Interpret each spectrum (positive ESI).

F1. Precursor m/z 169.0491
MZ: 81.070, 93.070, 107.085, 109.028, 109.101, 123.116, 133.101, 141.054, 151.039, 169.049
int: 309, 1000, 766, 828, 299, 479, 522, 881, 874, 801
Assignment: Ion C8H9O4+, likely [M+H]+ of C8H8O4; structure open. Confidence 0.95. Eluted at 429 s.
Fragment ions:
- 81.070 C6H9+ (loss of C2O4)
- 109.028 C6H5O2+ (loss of C2H4O2)
- 141.054 C7H9O3+ (loss of CO)
- 151.039 C8H7O3+ (loss of H2O)
- 169.049 precursor
Candidates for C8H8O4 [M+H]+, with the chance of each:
- 2,6-Dimethoxyquinone, COC1=CC(=O)C=C(OC)C1=O, p=16%
- 2,5-Dimethoxy-1,4-benzoquinone, COC1=CC(=O)C(OC)=CC1=O, p=10%
- 4,5-dimethoxycyclohexa-3,5-diene-1,2-dione, COC1=CC(=O)C(=O)C=C1OC, p=4%
- 3,5-dimethoxycyclohexa-3,5-diene-1,2-dione, COC1=CC(=O)C(=O)C(OC)=C1, p=4%
- other, p=66%

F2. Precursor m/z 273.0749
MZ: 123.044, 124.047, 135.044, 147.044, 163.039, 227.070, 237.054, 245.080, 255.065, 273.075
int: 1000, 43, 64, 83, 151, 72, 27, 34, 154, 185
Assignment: Ion formula C15H13O5+; adduct and structure open. Confidence 1.00. Eluted at 431 s.
Fragment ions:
- 123.044 C7H7O2+
- 135.044 C8H7O2+
- 147.044 C9H7O2+
- 163.039 C9H7O3+
- 227.070 C14H11O3+ (loss of CH2O2)
- 255.065 C15H11O4+ (loss of H2O)
- 273.075 precursor

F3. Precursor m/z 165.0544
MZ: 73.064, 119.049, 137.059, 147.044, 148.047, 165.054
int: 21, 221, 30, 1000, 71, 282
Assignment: Ion formula C9H9O3+; adduct and structure open. Confidence 1.00. Eluted at 433 s.
Fragment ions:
- 119.049 C8H7O+ (loss of CH2O2)
- 147.044 C9H7O2+ (loss of H2O)
- 165.054 precursor

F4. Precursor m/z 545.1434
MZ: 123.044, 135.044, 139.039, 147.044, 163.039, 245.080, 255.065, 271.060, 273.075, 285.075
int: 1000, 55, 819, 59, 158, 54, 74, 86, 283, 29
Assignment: Ion formula C30H25O10+; adduct and structure open. Confidence 0.99. Eluted at 433 s.
Fragment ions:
- 123.044 C7H7O2+
- 135.044 C8H7O2+
- 139.039 C7H7O3+
- 147.044 C9H7O2+
- 163.039 C9H7O3+
- 245.080 C14H13O4+
- 255.065 C15H11O4+
- 271.060 C15H11O5+
- 273.075 C15H13O5+

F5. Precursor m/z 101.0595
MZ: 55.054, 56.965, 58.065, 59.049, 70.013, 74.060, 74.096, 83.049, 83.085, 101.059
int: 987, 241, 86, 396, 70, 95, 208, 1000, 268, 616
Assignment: Ion formula C5H9O2+; adduct and structure open. May be an in-source fragment. Confidence 1.00. Eluted at 433 s.
Fragment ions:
- 55.054 C4H7+ (loss of CH2O2)
- 59.049 C3H7O+ (loss of C2H2O)
- 83.049 C5H7O+ (loss of H2O)
- 101.059 precursor

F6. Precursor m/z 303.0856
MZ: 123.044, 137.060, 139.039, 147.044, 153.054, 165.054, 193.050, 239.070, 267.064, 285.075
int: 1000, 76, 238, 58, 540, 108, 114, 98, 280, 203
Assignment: Ion C16H15O6+, likely [M+H]+ of C16H14O6; structure open. Confidence 0.96. Eluted at 433 s.
Fragment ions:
- 123.044 C7H7O2+
- 137.060 C8H9O2+
- 139.039 C7H7O3+
- 147.044 C9H7O2+
- 153.054 C8H9O3+
- 165.054 C9H9O3+
- 193.050 C10H9O4+
- 239.070 C15H11O3+ (loss of CH2O2 + H2O)
- 267.064 C16H11O4+ (loss of 2 H2O)
- 285.075 C16H13O5+ (loss of H2O)

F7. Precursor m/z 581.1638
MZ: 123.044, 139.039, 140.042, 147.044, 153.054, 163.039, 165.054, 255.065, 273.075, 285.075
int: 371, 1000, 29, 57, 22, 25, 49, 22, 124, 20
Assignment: Ion formula C30H29O12+; adduct and structure open. Confidence 0.99. Eluted at 434 s.
Fragment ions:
- 123.044 C7H7O2+
- 139.039 C7H7O3+
- 147.044 C9H7O2+
- 165.054 C9H9O3+
- 273.075 C15H13O5+

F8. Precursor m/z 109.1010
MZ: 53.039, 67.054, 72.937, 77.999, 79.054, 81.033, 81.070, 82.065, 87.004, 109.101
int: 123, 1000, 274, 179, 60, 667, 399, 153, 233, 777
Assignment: Ion formula C8H13+; adduct and structure open. May be an in-source fragment. Confidence 1.00. Eluted at 435 s.
Fragment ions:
- 53.039 C4H5+ (loss of C4H8)
- 67.054 C5H7+ (loss of C3H6)
- 79.054 C6H7+ (loss of C2H6)
- 81.070 C6H9+ (loss of C2H4)
- 109.101 precursor

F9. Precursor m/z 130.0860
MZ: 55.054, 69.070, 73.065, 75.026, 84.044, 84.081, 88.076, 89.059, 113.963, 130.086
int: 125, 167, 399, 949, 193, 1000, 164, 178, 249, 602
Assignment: Ion C6H12NO2+, likely [M+H]+ of C6H11NO2; structure open. Confidence 0.98. Eluted at 435 s.
Fragment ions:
- 55.054 C4H7+ (loss of C2H5NO2)
- 69.070 C5H9+ (loss of CH3NO2)
- 73.065 C4H9O+ (loss of C2H3NO)
- 84.044 C4H6NO+ (loss of C2H6O)
- 84.081 C5H10N+ (loss of CH2O2)
- 88.076 C4H10NO+ (loss of C2H2O)
- 89.059 C4H9O2+ (loss of C2H3N)
- 130.086 precursor

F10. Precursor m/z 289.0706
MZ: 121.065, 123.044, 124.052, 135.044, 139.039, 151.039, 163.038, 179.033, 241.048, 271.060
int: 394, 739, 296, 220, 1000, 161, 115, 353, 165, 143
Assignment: Ion C15H13O6+, likely [M+H]+ of C15H12O6; structure open. Confidence 0.95. Eluted at 438 s.
Fragment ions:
- 121.065 C8H9O+
- 123.044 C7H7O2+
- 124.052 C7H8O2+•
- 135.044 C8H7O2+
- 139.039 C7H7O3+
- 151.039 C8H7O3+
- 163.038 C9H7O3+
- 179.033 C9H7O4+
- 241.048 C14H9O4+ (loss of CH4O2)
- 271.060 C15H11O5+ (loss of H2O)

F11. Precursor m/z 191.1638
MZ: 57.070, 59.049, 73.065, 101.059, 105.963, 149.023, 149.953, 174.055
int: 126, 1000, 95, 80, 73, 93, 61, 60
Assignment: Ion C10H23O3+, likely [M+H]+ of C10H22O3; structure open. Confidence 0.94. Eluted at 439 s.
Fragment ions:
- 57.070 C4H9+
- 59.049 C3H7O+
- 73.065 C4H9O+
- 101.059 C5H9O2+ (loss of C5H14O)
Candidates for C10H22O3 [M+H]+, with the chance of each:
- 1-(1-butoxypropan-2-yloxy)propan-2-ol, CCCCOCC(C)OCC(C)O, p=17%
- 3-(3-butoxypropoxy)propan-1-ol, CCCCOCCCOCCCO (in silico), p=3%
- other, p=80%

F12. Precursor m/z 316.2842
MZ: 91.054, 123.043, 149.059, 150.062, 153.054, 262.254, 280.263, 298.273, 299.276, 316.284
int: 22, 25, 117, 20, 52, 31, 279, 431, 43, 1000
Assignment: Ion C18H38NO3+, likely [M+H]+ of C18H37NO3; structure open. Confidence 0.97. Eluted at 440 s.
Fragment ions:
- 91.054 C7H7+
- 262.254 C18H32N+ (loss of 3 H2O)
- 280.263 C18H34NO+ (loss of 2 H2O)
- 298.273 C18H36NO2+ (loss of H2O)
- 316.284 precursor
Candidates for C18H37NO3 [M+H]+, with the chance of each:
- Prosopine, CC(O)CCCCCCCCCCC1CCC(O)C(CO)N1, p=14%
- other, p=86%

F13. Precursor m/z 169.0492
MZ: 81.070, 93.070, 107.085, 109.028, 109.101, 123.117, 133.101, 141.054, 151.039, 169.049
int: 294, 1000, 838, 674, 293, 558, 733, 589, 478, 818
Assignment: Ion C8H9O4+, likely [M+H]+ of C8H8O4; structure open. Confidence 0.93. Eluted at 440 s.
Fragment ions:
- 81.070 C6H9+ (loss of C2O4)
- 109.028 C6H5O2+ (loss of C2H4O2)
- 141.054 C7H9O3+ (loss of CO)
- 151.039 C8H7O3+ (loss of H2O)
- 169.049 precursor

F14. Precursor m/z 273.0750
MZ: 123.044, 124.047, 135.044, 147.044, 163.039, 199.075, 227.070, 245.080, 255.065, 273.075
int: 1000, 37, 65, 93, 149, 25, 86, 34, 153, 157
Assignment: Ion formula C15H13O5+; adduct and structure open. Confidence 1.00. Eluted at 441 s.
Fragment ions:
- 123.044 C7H7O2+
- 135.044 C8H7O2+
- 147.044 C9H7O2+
- 163.039 C9H7O3+
- 227.070 C14H11O3+ (loss of CH2O2)
- 255.065 C15H11O4+ (loss of H2O)
- 273.075 precursor

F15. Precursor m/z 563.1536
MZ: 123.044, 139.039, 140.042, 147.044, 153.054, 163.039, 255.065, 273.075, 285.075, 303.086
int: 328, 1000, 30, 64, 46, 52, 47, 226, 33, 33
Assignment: Ion formula C30H27O11+; adduct and structure open. Class: Flavonoids. Confidence 0.99. Eluted at 444 s.
Fragment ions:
- 123.044 C7H7O2+
- 139.039 C7H7O3+
- 147.044 C9H7O2+
- 153.054 C8H9O3+
- 163.039 C9H7O3+
- 255.065 C15H11O4+
- 273.075 C15H13O5+

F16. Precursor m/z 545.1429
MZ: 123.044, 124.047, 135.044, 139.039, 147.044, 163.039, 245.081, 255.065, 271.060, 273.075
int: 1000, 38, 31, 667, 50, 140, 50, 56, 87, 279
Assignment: Ion formula C30H25O10+; adduct and structure open. Class: Flavonoids. Confidence 0.99. Eluted at 444 s.
Fragment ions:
- 123.044 C7H7O2+
- 139.039 C7H7O3+
- 147.044 C9H7O2+
- 163.039 C9H7O3+
- 245.081 C14H13O4+
- 255.065 C15H11O4+
- 271.060 C15H11O5+
- 273.075 C15H13O5+

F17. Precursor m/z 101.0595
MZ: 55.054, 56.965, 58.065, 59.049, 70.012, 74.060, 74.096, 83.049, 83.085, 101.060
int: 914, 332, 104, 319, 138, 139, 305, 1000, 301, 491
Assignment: Ion C5H9O2+, likely [M+H]+ of C5H8O2; structure open. Confidence 0.96. Eluted at 444 s.
Fragment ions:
- 55.054 C4H7+ (loss of CH2O2)
- 59.049 C3H7O+ (loss of C2H2O)
- 83.049 C5H7O+ (loss of H2O)
- 101.060 precursor
Candidates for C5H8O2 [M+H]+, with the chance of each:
- Acetylacetone, CC(=O)CC(C)=O, p=25%
- 4-Oxopentanal, CC(=O)CCC=O, p=11%
- Glutaraldehyde, O=CCCCC=O, p=7%
- 5-valerolactone, O=C1CCCCO1, p=6%
- other, p=51%

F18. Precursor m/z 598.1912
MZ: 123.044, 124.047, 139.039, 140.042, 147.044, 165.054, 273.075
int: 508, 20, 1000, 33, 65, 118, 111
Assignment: Ion C30H32NO12+, likely [M+NH4]+ of C30H28O12; structure open. Confidence 0.98. Eluted at 445 s.
Fragment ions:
- 123.044 C7H7O2+
- 139.039 C7H7O3+
- 147.044 C9H7O2+
- 165.054 C9H9O3+
- 273.075 C15H13O5+
Candidates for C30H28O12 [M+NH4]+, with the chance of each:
- Gambiriin A1, Oc1cc(O)c(CC(O)C(c2ccc(O)c(O)c2)c2c(O)cc(O)c3c2OC(c2ccc(O)c(O)c2)C(O)C3)c(O)c1, p=22%
- Gambiriin A3, Oc1cc(O)c(CC(O)C(c2ccc(O)c(O)c2)c2c(O)cc3c(c2O)CC(O)C(c2ccc(O)c(O)c2)O3)c(O)c1, p=9%
- other, p=69%

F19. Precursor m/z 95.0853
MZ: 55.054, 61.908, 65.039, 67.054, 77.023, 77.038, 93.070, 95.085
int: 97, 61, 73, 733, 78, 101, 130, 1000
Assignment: Ion formula C7H11+; adduct and structure open. Confidence 1.00. Eluted at 445 s.
Fragment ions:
- 55.054 C4H7+ (loss of C3H4)
- 65.039 C5H5+ (loss of C2H6)
- 67.054 C5H7+ (loss of C2H4)
- 95.085 precursor

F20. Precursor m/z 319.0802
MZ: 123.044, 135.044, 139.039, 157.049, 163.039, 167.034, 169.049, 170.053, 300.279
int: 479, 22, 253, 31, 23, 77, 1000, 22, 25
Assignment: Ion C16H15O7+, likely [M+H]+ of C16H14O7; structure open. Confidence 0.92. Eluted at 449 s.
Fragment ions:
- 123.044 C7H7O2+
- 139.039 C7H7O3+
- 167.034 C8H7O4+
- 169.049 C8H9O4+

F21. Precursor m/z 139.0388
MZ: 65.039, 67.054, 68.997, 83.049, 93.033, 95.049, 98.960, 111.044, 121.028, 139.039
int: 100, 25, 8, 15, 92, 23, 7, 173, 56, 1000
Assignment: Ion formula C7H7O3+; adduct and structure open. Confidence 1.00. Possibly an in-source product of F20. Eluted at 449 s.
Fragment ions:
- 65.039 C5H5+ (loss of C2H2O3)
- 67.054 C5H7+ (loss of C2O3)
- 68.997 C3HO2+ (loss of C4H6O)
- 83.049 C5H7O+ (loss of C2O2)
- 93.033 C6H5O+ (loss of CH2O2)
- 95.049 C6H7O+ (loss of CO2)
- 111.044 C6H7O2+ (loss of CO)
- 121.028 C7H5O2+ (loss of H2O)
- 139.039 precursor

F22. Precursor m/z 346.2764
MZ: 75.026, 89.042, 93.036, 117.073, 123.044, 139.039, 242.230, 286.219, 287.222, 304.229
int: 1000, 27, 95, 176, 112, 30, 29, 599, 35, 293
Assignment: C19H40NO2S+ fits the precursor and fragments; [M+H]+ of C19H39NO2S. Structure not assigned. Eluted at 450 s.
Fragment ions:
- 75.026 C3H7S+
- 93.036 C3H9OS+
- 117.073 C6H13S+
- 286.219 C16H32NOS+ (loss of C3H8O)
- 304.229 C16H34NO2S+ (loss of C3H6)

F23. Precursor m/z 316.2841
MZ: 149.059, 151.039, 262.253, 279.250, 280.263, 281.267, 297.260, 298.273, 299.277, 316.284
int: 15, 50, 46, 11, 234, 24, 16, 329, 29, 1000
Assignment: Ion C18H38NO3+, likely [M+H]+ of C18H37NO3; structure open. Confidence 0.96. Eluted at 450 s.
Fragment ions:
- 262.253 C18H32N+ (loss of 3 H2O)
- 280.263 C18H34NO+ (loss of 2 H2O)
- 298.273 C18H36NO2+ (loss of H2O)
- 316.284 precursor

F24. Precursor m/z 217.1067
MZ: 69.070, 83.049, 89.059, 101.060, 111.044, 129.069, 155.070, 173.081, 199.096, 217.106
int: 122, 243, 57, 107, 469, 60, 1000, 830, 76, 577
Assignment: Ion formula C10H17O5+; adduct and structure open. Confidence 0.99. Eluted at 450 s.
Fragment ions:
- 69.070 C5H9+
- 83.049 C5H7O+
- 89.059 C4H9O2+
- 101.060 C5H9O2+
- 111.044 C6H7O2+
- 155.070 C8H11O3+ (loss of C2H6O2)
- 173.081 C8H13O4+ (loss of C2H4O)
- 199.096 C10H15O4+ (loss of H2O)
- 217.106 precursor

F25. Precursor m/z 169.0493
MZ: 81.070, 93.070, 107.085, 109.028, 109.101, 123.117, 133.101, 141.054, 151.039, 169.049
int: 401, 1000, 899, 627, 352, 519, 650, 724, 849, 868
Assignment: Ion C8H9O4+, likely [M+H]+ of C8H8O4; structure open. Confidence 0.95. Eluted at 451 s.
Fragment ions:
- 81.070 C6H9+ (loss of C2O4)
- 109.028 C6H5O2+ (loss of C2H4O2)
- 141.054 C7H9O3+ (loss of CO)
- 151.039 C8H7O3+ (loss of H2O)
- 169.049 precursor
Candidates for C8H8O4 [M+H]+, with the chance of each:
- 2,6-Dimethoxyquinone, COC1=CC(=O)C=C(OC)C1=O, p=16%
- 2,5-Dimethoxy-1,4-benzoquinone, COC1=CC(=O)C(OC)=CC1=O, p=10%
- 4,5-dimethoxycyclohexa-3,5-diene-1,2-dione, COC1=CC(=O)C(=O)C=C1OC, p=4%
- 3,5-dimethoxycyclohexa-3,5-diene-1,2-dione, COC1=CC(=O)C(=O)C(OC)=C1, p=4%
- other, p=66%

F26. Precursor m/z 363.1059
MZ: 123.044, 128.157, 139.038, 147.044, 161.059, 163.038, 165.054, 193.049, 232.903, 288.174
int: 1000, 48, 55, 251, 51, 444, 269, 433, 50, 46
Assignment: Ion C18H19O8+, likely [M+H]+ of C18H18O8; structure open. Confidence 0.95. Eluted at 451 s.
Fragment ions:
- 123.044 C7H7O2+
- 139.038 C7H7O3+
- 147.044 C9H7O2+
- 161.059 C10H9O2+
- 163.038 C9H7O3+
- 165.054 C9H9O3+
- 193.049 C10H9O4+
Candidates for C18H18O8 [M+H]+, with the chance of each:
- O=C(O)CCc1c(O)cc(O)c2c1OC(c1ccc(O)c(O)c1)C(O)C2 (in silico), p=9%
- COC(=O)Cc1c(O)cc(O)c2c1OC(c1ccc(O)c(O)c1)C(O)C2, p=6%
- other, p=85%

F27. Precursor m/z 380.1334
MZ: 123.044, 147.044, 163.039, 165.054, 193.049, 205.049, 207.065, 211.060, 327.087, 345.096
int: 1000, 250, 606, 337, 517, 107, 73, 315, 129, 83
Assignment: Ion C18H22NO8+, likely [M+NH4]+ of C18H18O8; structure open. Confidence 1.00. Eluted at 453 s.
Fragment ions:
- 123.044 C7H7O2+
- 147.044 C9H7O2+
- 163.039 C9H7O3+
- 165.054 C9H9O3+
- 193.049 C10H9O4+
- 205.049 C11H9O4+
- 207.065 C11H11O4+
- 211.060 C10H11O5+
- 327.087 C18H15O6+ (loss of 2 H2O + NH3)
- 345.096 C18H17O7+ (loss of H2O + NH3)

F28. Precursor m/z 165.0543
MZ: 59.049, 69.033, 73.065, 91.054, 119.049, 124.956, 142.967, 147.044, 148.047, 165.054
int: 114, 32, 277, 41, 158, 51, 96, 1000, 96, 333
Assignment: Ion formula C9H9O3+; adduct and structure open. Confidence 1.00. Eluted at 453 s.
Fragment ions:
- 91.054 C7H7+ (loss of C2H2O3)
- 119.049 C8H7O+ (loss of CH2O2)
- 147.044 C9H7O2+ (loss of H2O)
- 165.054 precursor

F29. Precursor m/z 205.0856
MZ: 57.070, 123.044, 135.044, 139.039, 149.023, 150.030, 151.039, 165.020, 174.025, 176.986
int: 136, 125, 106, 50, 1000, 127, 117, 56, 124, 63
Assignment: Ion formula C12H13O3+; adduct and structure open. Confidence 0.98. Eluted at 454 s.
Fragment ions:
- 57.070 C4H9+
- 123.044 C7H7O2+ (loss of C5H6O)
- 135.044 C8H7O2+ (loss of C4H6O)
- 139.039 C7H7O3+ (loss of C5H6)
- 149.023 C8H5O3+ (loss of C4H8)
- 150.030 C8H6O3+•
- 151.039 C8H7O3+ (loss of C4H6)

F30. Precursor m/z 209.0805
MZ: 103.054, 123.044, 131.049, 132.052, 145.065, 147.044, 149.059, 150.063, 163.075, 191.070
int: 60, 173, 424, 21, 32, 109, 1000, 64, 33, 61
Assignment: Ion formula C11H13O4+; adduct and structure open. Confidence 1.00. Eluted at 455 s.
Fragment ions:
- 103.054 C8H7+
- 123.044 C7H7O2+ (loss of C4H6O2)
- 131.049 C9H7O+ (loss of C2H6O3)
- 147.044 C9H7O2+ (loss of C2H6O2)
- 149.059 C9H9O2+ (loss of C2H4O2)
- 191.070 C11H11O3+ (loss of H2O)

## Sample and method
Listed for the study as a whole: Aspergillaceae sp., Meruliaceae sp.
Instrument: Q Exactive Plus
Study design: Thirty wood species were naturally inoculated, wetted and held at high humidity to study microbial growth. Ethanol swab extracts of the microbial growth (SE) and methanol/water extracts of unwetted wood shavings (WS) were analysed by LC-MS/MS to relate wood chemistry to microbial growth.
Material: unwetted wood shavings
Extract: 50/50 methanol/water
Project: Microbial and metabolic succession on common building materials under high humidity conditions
